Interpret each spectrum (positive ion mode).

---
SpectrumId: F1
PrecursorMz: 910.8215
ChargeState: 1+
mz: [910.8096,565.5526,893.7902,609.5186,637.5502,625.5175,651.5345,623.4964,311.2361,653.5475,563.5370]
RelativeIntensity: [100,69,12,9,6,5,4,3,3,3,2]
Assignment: Likely formula C59H104O5 ([M+NH4]+, ion C59H108NO5+). Confidence 0.96. tR 10.9 min.
Annotated peaks: m/z 311.2361 C22H31O+ | m/z 565.5526 C37H73O3+ | m/z 625.5175 C41H69O4+ | m/z 893.7902 C59H105O5+ (NH3 lost)

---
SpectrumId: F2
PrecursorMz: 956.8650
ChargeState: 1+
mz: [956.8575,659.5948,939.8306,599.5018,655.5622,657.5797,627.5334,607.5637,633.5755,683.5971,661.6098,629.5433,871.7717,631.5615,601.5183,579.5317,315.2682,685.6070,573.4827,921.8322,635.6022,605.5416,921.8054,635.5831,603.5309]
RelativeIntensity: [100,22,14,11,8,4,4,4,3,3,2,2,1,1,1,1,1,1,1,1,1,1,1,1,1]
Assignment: Ion formula C61H114NO6+; adduct and structure open. Confidence 1.00. tR 10.9 min.
Annotated peaks: m/z 599.5018 C39H67O4+ | m/z 601.5183 C39H69O4+ | m/z 607.5637 C39H75O4+ | m/z 627.5334 C41H71O4+ | m/z 655.5622 C43H75O4+ | m/z 657.5797 C43H77O4+ | m/z 659.5948 C43H79O4+ | m/z 661.6098 C43H81O4+ | m/z 683.5971 C45H79O4+ | m/z 871.7717 C56H103O6+ (C5H11N lost) | m/z 956.8575 C61H114NO6+ (precursor)

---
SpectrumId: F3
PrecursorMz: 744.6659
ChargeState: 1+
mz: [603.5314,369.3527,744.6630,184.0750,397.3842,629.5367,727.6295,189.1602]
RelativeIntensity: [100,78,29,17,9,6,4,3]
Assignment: Level 3: CE 24:5 | C51H82O2 | [M+NH4]+. tR 10.9 min.
Annotated peaks: m/z 369.3527 C27H45+ | m/z 397.3842 C29H49+ | m/z 744.6630 C51H86NO2+ (precursor)

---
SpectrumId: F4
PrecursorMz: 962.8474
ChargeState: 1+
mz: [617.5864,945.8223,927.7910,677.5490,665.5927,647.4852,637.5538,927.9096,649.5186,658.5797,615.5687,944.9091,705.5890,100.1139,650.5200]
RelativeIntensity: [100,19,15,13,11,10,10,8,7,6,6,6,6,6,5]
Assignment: Likely formula C63H108O5 ([M+NH4]+, ion C63H112NO5+). Confidence 0.99. tR 11.0 min.
Annotated peaks: m/z 615.5687 C41H75O3+ | m/z 617.5864 C41H77O3+ | m/z 637.5538 C43H73O3+ | m/z 649.5186 C43H69O4+ | m/z 658.5797 C42H76NO4+ | m/z 677.5490 C45H73O4+ | m/z 945.8223 C63H109O5+ (NH3 lost)

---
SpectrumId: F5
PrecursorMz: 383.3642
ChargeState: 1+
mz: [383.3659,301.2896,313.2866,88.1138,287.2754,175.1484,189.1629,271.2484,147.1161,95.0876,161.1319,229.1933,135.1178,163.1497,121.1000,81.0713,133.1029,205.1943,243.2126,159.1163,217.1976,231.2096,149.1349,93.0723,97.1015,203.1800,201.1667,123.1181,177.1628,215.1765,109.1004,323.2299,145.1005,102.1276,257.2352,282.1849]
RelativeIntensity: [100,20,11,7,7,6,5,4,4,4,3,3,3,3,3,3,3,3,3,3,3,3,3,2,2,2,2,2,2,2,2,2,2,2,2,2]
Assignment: Ion formula C28H47+; adduct and structure open. Confidence 0.95. tR 11.1 min.
Annotated peaks: m/z 97.1015 C7H13+ | m/z 109.1004 C8H13+ | m/z 135.1178 C10H15+ | m/z 145.1005 C11H13+ | m/z 147.1161 C11H15+ | m/z 159.1163 C12H15+ | m/z 161.1319 C12H17+ | m/z 175.1484 C13H19+ | m/z 177.1628 C13H21+ | m/z 189.1629 C14H21+ | m/z 203.1800 C15H23+ | m/z 205.1943 C15H25+ | m/z 231.2096 C17H27+ | m/z 243.2126 C18H27+ | m/z 287.2754 C21H35+ (C7H12 lost) | m/z 301.2896 C22H37+ (C6H10 lost) | m/z 383.3659 C28H47+ (precursor)

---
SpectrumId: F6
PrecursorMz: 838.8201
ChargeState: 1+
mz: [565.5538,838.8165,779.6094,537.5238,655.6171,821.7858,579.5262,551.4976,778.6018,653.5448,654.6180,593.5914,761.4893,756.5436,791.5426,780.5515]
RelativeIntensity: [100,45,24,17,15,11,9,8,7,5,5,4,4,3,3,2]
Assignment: Tentative composition C53H108NO5+. tR 11.2 min.
Annotated peaks: m/z 537.5238 C35H69O3+ | m/z 565.5538 C37H73O3+ | m/z 593.5914 C39H77O3+ | m/z 838.8165 C53H108NO5+ (precursor)

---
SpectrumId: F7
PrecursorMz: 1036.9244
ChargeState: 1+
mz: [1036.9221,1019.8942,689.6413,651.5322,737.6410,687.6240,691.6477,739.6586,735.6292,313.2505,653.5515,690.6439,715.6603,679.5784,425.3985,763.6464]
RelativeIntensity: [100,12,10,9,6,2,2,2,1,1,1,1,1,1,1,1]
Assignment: Likely formula C67H118O6 ([M+NH4]+, ion C67H122NO6+). Confidence 0.93. tR 11.3 min.
Annotated peaks: m/z 425.3985 C27H53O3+ | m/z 651.5322 C43H71O4+ | m/z 653.5515 C43H73O4+ | m/z 689.6413 C45H85O4+ | m/z 715.6603 C47H87O4+ | m/z 735.6292 C49H83O4+ | m/z 737.6410 C49H85O4+ | m/z 739.6586 C49H87O4+ | m/z 1019.8942 C67H119O6+ (NH3 lost) | m/z 1036.9221 C67H122NO6+ (precursor)

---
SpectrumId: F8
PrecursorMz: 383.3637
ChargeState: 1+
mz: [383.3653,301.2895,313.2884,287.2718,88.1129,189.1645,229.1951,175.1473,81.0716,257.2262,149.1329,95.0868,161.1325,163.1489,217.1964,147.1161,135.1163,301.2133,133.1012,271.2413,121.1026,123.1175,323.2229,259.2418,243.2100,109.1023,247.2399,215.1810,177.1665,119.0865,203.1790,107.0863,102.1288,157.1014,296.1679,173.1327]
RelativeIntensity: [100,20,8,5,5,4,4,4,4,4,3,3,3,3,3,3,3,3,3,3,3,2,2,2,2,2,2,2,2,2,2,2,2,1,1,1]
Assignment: Ion formula C28H47+; adduct and structure open. Confidence 0.95. tR 11.5 min.
Annotated peaks: m/z 107.0863 C8H11+ | m/z 109.1023 C8H13+ | m/z 119.0865 C9H11+ | m/z 123.1175 C9H15+ | m/z 133.1012 C10H13+ | m/z 135.1163 C10H15+ | m/z 147.1161 C11H15+ | m/z 149.1329 C11H17+ | m/z 157.1014 C12H13+ | m/z 161.1325 C12H17+ | m/z 163.1489 C12H19+ | m/z 173.1327 C13H17+ | m/z 175.1473 C13H19+ | m/z 189.1645 C14H21+ | m/z 203.1790 C15H23+ | m/z 215.1810 C16H23+ | m/z 217.1964 C16H25+ | m/z 229.1951 C17H25+ | m/z 243.2100 C18H27+ | m/z 257.2262 C19H29+ | m/z 259.2418 C19H31+ | m/z 271.2413 C20H31+ | m/z 287.2718 C21H35+ (C7H12 lost) | m/z 301.2895 C22H37+ (C6H10 lost) | m/z 313.2884 C23H37+ (C5H10 lost) | m/z 383.3653 C28H47+ (precursor)

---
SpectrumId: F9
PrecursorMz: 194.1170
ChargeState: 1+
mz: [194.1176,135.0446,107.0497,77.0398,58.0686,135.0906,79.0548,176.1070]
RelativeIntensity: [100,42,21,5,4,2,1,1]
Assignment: Ion formula C11H16NO2+; adduct and structure open. Confidence 1.00. tR 17.8 min.
Annotated peaks: m/z 107.0497 C7H7O+ (C4H9NO lost) | m/z 135.0446 C8H7O2+ (C3H9N lost) | m/z 194.1176 C11H16NO2+ (precursor)

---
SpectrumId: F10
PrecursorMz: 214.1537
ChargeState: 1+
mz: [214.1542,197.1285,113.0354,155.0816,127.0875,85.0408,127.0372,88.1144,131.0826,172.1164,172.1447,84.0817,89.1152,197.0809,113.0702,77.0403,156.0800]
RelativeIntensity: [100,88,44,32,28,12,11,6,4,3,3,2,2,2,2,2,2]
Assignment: Tentative composition C10H20N3O2+. Confidence 0.74. tR 17.9 min.
Annotated peaks: m/z 85.0408 C3H5N2O+ | m/z 113.0354 C4H5N2O2+ | m/z 127.0875 C6H11N2O+ (C4H9NO lost) | m/z 131.0826 C5H11N2O2+ (C5H9N lost) | m/z 155.0816 C7H11N2O2+ (C3H9N lost) | m/z 197.1285 C10H17N2O2+ (NH3 lost) | m/z 214.1542 C10H20N3O2+ (precursor)

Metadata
Sample origin: Mus musculus
Run details: material: kidney; health: diabetic; enos background: +/+; genotype: db/db
Data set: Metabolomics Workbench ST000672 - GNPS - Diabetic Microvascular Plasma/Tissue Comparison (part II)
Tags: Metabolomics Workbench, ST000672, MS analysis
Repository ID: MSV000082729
